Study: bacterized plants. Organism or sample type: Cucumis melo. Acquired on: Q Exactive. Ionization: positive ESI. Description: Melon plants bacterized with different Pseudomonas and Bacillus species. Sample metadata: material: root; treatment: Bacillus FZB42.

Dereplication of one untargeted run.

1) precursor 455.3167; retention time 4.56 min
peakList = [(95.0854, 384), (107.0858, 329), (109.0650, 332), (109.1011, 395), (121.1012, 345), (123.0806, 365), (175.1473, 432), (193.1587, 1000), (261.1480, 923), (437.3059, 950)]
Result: Composition C29H43O4+; not identified further. Confidence 0.99.
Annotated peaks: 95.0854 C7H11+; 107.0858 C8H11+; 109.0650 C7H9O+; 109.1011 C8H13+; 121.1012 C9H13+; 123.0806 C8H11O+; 175.1473 C13H19+; 193.1587 C13H21O+; 261.1480 C16H21O3+; 437.3059 C29H41O3+

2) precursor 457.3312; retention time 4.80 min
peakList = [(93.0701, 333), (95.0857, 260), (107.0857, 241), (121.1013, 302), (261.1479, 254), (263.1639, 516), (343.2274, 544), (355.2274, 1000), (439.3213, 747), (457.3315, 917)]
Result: Composition C29H45O4+; not identified further. Confidence 0.99.
Annotated peaks: 93.0701 C7H9+; 95.0857 C7H11+; 107.0857 C8H11+; 121.1013 C9H13+; 261.1479 C16H21O3+; 263.1639 C16H23O3+; 343.2274 C22H31O3+; 355.2274 C23H31O3+; 439.3213 C29H43O3+; 457.3315 C29H45O4+ precursor

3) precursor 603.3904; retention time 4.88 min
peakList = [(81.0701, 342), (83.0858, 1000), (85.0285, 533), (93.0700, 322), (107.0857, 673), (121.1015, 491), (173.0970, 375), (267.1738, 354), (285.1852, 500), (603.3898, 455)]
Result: Likely formula C35H54O8 ([M+H]+, ion C35H55O8+). Confidence 0.77.
Annotated peaks: 81.0701 C6H9+; 83.0858 C6H11+; 85.0285 C4H5O2+; 93.0700 C7H9+; 107.0857 C8H11+; 121.1015 C9H13+; 173.0970 C12H13O+; 267.1738 C19H23O+; 285.1852 C19H25O2+; 603.3898 C35H55O8+ precursor
Candidates for C35H54O8 [M+H]+, with the chance of each: CCC(C=CC(C)C1CCC2C3C(=O)C=C4CC(OC5OC(CO)C(O)C(O)C5O)CCC4(C)C3C(=O)CC12C)C(C)C (in silico), p=0.11; not listed, p=0.89

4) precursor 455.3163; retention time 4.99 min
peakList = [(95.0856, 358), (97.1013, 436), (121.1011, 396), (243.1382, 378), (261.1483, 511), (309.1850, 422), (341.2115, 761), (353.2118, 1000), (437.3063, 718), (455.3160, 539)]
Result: Composition C29H43O4+; not identified further. Confidence 0.99.
Annotated peaks: 95.0856 C7H11+; 97.1013 C7H13+; 121.1011 C9H13+; 243.1382 C16H19O2+; 261.1483 C16H21O3+; 309.1850 C21H25O2+; 341.2115 C22H29O3+; 353.2118 C23H29O3+; 437.3063 C29H41O3+; 455.3160 C29H43O4+ precursor

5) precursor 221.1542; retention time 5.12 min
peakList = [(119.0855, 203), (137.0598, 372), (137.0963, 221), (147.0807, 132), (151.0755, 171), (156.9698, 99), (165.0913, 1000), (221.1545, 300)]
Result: Composition C14H21O2+; not identified further. Confidence 1.00.
Annotated peaks: 119.0855 C9H11+; 137.0598 C8H9O2+; 137.0963 C9H13O+; 147.0807 C10H11O+; 151.0755 C9H11O2+; 165.0913 C10H13O2+; 221.1545 C14H21O2+ precursor

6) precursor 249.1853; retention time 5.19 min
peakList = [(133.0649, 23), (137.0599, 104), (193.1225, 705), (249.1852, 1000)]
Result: Likely formula C16H24O2 ([M+H]+, ion C16H25O2+). Confidence 0.91.
Annotated peaks: 137.0599 C8H9O2+; 193.1225 C12H17O2+; 249.1852 C16H25O2+ precursor
Candidates for C16H24O2 [M+H]+, with the chance of each: 3',5'-Bis(tert-butyl)-4'-hydroxyacetophenone, CC(=O)c1cc(C(C)(C)C)c(O)c(C(C)(C)C)c1, p=0.29; not listed, p=0.71

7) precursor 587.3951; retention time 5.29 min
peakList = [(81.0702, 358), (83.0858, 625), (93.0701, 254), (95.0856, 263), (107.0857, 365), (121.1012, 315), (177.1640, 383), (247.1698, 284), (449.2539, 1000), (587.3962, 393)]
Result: Ion formula probably C35H55O7+. Confidence 0.59.
Annotated peaks: 81.0702 C6H9+; 83.0858 C6H11+; 93.0701 C7H9+; 95.0856 C7H11+; 107.0857 C8H11+; 121.1012 C9H13+; 177.1640 C13H21+; 247.1698 C16H23O2+; 449.2539 C25H37O7+; 587.3962 C35H55O7+ precursor

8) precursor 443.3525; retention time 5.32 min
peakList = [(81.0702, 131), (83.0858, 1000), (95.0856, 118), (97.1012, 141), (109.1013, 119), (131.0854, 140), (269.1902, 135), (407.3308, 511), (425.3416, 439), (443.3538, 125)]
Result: Composition C29H47O3+; not identified further. Class: Steroids and steroid derivatives. Confidence 0.99.
Annotated peaks: 81.0702 C6H9+; 83.0858 C6H11+; 95.0856 C7H11+; 97.1012 C7H13+; 109.1013 C8H13+; 131.0854 C10H11+; 269.1902 C19H25O+; 407.3308 C29H43O+; 425.3416 C29H45O2+; 443.3538 C29H47O3+ precursor

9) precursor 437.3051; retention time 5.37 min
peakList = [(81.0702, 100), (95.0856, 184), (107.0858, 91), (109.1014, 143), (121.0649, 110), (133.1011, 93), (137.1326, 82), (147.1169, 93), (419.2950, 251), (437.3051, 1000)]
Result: Ion formula probably C29H41O3+. Confidence 0.75.
Annotated peaks: 81.0702 C6H9+; 95.0856 C7H11+; 107.0858 C8H11+; 109.1014 C8H13+; 121.0649 C8H9O+; 133.1011 C10H13+; 137.1326 C10H17+; 147.1169 C11H15+; 419.2950 C29H39O2+; 437.3051 C29H41O3+ precursor

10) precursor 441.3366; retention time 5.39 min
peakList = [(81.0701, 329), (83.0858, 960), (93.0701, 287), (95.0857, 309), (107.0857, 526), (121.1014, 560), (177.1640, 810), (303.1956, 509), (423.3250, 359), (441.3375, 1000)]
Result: Composition C29H45O3+; not identified further. Confidence 1.00.
Annotated peaks: 81.0701 C6H9+; 83.0858 C6H11+; 93.0701 C7H9+; 95.0857 C7H11+; 107.0857 C8H11+; 121.1014 C9H13+; 177.1640 C13H21+; 303.1956 C19H27O3+; 423.3250 C29H43O2+; 441.3375 C29H45O3+ precursor

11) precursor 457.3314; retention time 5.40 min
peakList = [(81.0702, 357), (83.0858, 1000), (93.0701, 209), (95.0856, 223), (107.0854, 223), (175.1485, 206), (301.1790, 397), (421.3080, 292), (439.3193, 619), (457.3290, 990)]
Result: Composition C29H45O4+; not identified further. Confidence 0.99.
Annotated peaks: 81.0702 C6H9+; 83.0858 C6H11+; 93.0701 C7H9+; 95.0856 C7H11+; 107.0854 C8H11+; 175.1485 C13H19+; 301.1790 C19H25O3+; 439.3193 C29H43O3+; 457.3290 C29H45O4+ precursor

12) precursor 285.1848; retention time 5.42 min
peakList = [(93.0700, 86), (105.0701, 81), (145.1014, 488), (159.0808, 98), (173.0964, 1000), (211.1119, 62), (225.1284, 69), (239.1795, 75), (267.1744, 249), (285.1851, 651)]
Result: Composition C19H25O2+; not identified further. Confidence 1.00.
Annotated peaks: 93.0700 C7H9+; 105.0701 C8H9+; 145.1014 C11H13+; 159.0808 C11H11O+; 173.0964 C12H13O+; 211.1119 C15H15O+; 225.1284 C16H17O+; 239.1795 C18H23+; 267.1744 C19H23O+; 285.1851 C19H25O2+ precursor

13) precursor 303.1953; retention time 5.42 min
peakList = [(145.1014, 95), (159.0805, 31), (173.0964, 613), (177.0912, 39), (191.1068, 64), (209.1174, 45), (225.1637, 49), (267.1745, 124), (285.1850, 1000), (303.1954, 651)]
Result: Composition C19H27O3+; not identified further. Confidence 0.99. Co-elutes with 10, which gives this ion as a fragment: possibly formed in the source.
Annotated peaks: 145.1014 C11H13+; 173.0964 C12H13O+; 191.1068 C12H15O2+; 209.1174 C12H17O3+; 225.1637 C17H21+; 267.1745 C19H23O+; 285.1850 C19H25O2+; 303.1954 C19H27O3+ precursor

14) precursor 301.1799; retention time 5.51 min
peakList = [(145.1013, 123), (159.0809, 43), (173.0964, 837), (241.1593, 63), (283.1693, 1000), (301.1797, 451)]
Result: Composition C19H25O3+; not identified further. Confidence 1.00.
Annotated peaks: 145.1013 C11H13+; 159.0809 C11H11O+; 173.0964 C12H13O+; 241.1593 C17H21O+; 283.1693 C19H23O2+; 301.1797 C19H25O3+ precursor

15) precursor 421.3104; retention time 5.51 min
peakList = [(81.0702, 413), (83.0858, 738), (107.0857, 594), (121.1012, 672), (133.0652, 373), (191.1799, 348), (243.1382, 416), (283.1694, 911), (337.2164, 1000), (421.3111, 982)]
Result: Ion formula probably C29H41O2+. Confidence 0.83.
Annotated peaks: 81.0702 C6H9+; 83.0858 C6H11+; 107.0857 C8H11+; 121.1012 C9H13+; 133.0652 C9H9O+; 191.1799 C14H23+; 243.1382 C16H19O2+; 283.1694 C19H23O2+; 337.2164 C23H29O2+; 421.3111 C29H41O2+ precursor

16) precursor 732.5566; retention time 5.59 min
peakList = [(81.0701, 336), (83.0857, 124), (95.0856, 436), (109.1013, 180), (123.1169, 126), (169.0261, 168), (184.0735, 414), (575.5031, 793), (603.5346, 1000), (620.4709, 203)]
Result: Composition C40H79NO8P+; not identified further. Class: Glycerophospholipids. Confidence 0.98.
Annotated peaks: 81.0701 C6H9+; 83.0857 C6H11+; 95.0856 C7H11+; 109.1013 C8H13+; 123.1169 C9H15+; 169.0261 C4H10O5P+; 184.0735 C5H15NO4P+; 575.5031 C37H67O4+; 603.5346 C39H71O4+

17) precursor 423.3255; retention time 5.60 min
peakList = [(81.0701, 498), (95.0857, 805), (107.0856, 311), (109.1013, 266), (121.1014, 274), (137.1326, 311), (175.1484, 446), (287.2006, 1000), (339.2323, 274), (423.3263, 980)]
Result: Ion formula probably C29H43O2+. Confidence 0.78.
Annotated peaks: 81.0701 C6H9+; 95.0857 C7H11+; 107.0856 C8H11+; 109.1013 C8H13+; 121.1014 C9H13+; 137.1326 C10H17+; 175.1484 C13H19+; 287.2006 C19H27O2+; 339.2323 C23H31O2+; 423.3263 C29H43O2+ precursor

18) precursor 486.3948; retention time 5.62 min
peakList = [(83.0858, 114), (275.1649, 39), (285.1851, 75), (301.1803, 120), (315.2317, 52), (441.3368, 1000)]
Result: Formula only (level 4): ion C31H52NO3+; adduct uncertain.
Annotated peaks: 83.0858 C6H11+; 285.1851 C19H25O2+; 301.1803 C19H25O3+; 315.2317 C21H31O2+; 441.3368 C29H45O3+

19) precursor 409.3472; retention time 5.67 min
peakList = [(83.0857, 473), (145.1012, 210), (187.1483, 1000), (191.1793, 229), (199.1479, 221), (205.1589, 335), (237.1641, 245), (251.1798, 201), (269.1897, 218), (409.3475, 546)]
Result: Composition C29H45O+; not identified further. Class: Steroids and steroid derivatives. Confidence 1.00.
Annotated peaks: 83.0857 C6H11+; 145.1012 C11H13+; 187.1483 C14H19+; 191.1793 C14H23+; 199.1479 C15H19+; 205.1589 C14H21O+; 237.1641 C18H21+; 251.1798 C19H23+; 269.1897 C19H25O+; 409.3475 C29H45O+ precursor

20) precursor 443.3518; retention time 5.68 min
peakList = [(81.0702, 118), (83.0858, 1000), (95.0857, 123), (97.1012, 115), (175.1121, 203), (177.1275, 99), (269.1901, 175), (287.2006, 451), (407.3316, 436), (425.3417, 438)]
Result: Composition C29H47O3+; not identified further. Class: Steroids and steroid derivatives. Confidence 0.99.
Annotated peaks: 81.0702 C6H9+; 83.0858 C6H11+; 95.0857 C7H11+; 97.1012 C7H13+; 175.1121 C12H15O+; 177.1275 C12H17O+; 269.1901 C19H25O+; 287.2006 C19H27O2+; 407.3316 C29H43O+; 425.3417 C29H45O2+

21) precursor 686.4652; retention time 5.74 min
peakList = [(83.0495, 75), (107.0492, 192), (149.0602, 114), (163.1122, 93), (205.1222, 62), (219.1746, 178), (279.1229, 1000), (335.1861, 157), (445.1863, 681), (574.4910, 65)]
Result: Likely formula C40H60O8 ([M+NH4]+, ion C40H64NO8+). Confidence 0.96.
Annotated peaks: 83.0495 C5H7O+; 107.0492 C7H7O+; 149.0602 C9H9O2+; 163.1122 C11H15O+; 205.1222 C13H17O2+; 219.1746 C15H23O+; 279.1229 C15H19O5+; 335.1861 C19H27O5+; 445.1863 C24H29O8+
Candidates for C40H60O8 [M+NH4]+, with the chance of each: CC(C)(C)c1cc(CCC(=O)OCC2(COC(=O)CCc3cc(C(C)(C)C)c(O)c(C(C)(C)C)c3)COCOC2)cc(C(C)(C)C)c1O (in silico), p=0.19; CC(COC=O)(COC(=O)CCc1cc(C(C)(C)C)c(O)c(C(C)(C)C)c1)COC(=O)CCc1cc(C(C)(C)C)c(O)c(C(C)(C)C)c1, p=0.05; not listed, p=0.76

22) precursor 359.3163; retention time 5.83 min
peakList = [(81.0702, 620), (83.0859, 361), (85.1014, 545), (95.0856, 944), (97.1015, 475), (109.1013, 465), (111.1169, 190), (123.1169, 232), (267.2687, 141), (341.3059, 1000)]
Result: C21H42O4, [M+H]+: MG 18:0 or an isomer (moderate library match).
Annotated peaks: 81.0702 C6H9+; 83.0859 C6H11+; 85.1014 C6H13+; 95.0856 C7H11+; 97.1015 C7H13+; 109.1013 C8H13+; 111.1169 C8H15+; 123.1169 C9H15+; 267.2687 C18H35O+; 341.3059 C21H41O3+

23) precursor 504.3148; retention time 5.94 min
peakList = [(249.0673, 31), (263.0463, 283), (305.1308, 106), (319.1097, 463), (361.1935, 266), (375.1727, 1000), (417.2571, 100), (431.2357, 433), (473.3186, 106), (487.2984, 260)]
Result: No confident match or formula.

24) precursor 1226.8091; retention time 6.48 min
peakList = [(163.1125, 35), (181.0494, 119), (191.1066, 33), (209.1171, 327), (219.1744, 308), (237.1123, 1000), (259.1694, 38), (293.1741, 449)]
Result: Unassigned.

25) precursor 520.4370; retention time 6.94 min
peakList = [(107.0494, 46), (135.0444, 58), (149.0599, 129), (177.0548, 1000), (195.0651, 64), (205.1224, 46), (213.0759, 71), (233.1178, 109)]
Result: Likely formula C32H54O4 ([M+NH4]+, ion C32H58NO4+). Confidence 0.93.
Annotated peaks: 107.0494 C7H7O+; 135.0444 C8H7O2+; 149.0599 C9H9O2+; 177.0548 C10H9O3+; 195.0651 C10H11O4+; 205.1224 C13H17O2+; 233.1178 C14H17O3+

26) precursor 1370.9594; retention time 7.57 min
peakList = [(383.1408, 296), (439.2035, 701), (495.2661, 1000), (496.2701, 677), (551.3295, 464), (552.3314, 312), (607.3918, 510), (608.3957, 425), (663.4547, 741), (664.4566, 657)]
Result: No annotation.

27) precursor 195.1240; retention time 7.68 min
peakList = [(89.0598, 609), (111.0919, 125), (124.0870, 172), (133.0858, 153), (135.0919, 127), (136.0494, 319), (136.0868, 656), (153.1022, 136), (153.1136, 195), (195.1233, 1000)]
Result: Composition C9H15N4O+; not identified further. This ion alone may not settle the call. Confidence 0.95.
Annotated peaks: 111.0919 C6H11N2+; 124.0870 C6H10N3+; 135.0919 C8H11N2+; 136.0868 C7H10N3+; 153.1022 C8H13N2O+; 153.1136 C7H13N4+; 195.1233 C9H15N4O+ precursor

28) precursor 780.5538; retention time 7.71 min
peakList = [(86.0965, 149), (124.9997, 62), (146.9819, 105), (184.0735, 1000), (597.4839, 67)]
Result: Likely formula C44H78NO8P ([M+H]+, ion C44H79NO8P+). Confidence 0.98.
Annotated peaks: 86.0965 C5H12N+; 124.9997 C2H6O4P+; 184.0735 C5H15NO4P+; 597.4839 C32H70O7P+
